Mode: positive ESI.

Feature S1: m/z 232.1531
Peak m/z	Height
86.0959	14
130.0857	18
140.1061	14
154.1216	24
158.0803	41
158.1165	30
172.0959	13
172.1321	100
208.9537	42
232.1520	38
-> The ion is C11H22NO4+. Likely class: Carboxylic acids and derivatives. Estimated probability 1.00. Retention 3.7 min.
Peaks: 86.0959: C5H12N+ (C6H10O4 lost) | 130.0857: C6H12NO2+ (C5H10O2 lost) | 140.1061: C8H14NO+ (C3H8O3 lost) | 154.1216: C9H16NO+ (C2H6O3 lost) | 158.0803: C7H12NO3+ (C4H10O lost) | 158.1165: C8H16NO2+ (C3H6O2 lost) | 172.0959: C8H14NO3+ (C3H8O lost) | 172.1321: C9H18NO2+ (C2H4O2 lost) | 232.1520: C11H22NO4+ precursor

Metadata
Source given for the study: environmental samples
Study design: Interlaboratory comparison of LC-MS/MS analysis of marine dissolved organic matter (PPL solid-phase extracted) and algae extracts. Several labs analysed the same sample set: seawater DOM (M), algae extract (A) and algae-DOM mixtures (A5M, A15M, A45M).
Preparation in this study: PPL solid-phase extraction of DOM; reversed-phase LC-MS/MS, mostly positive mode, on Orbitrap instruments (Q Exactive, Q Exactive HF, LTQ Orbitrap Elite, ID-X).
Run details: extract: PPL solid-phase extraction; material: algae extract; method: laboratory 30
Title: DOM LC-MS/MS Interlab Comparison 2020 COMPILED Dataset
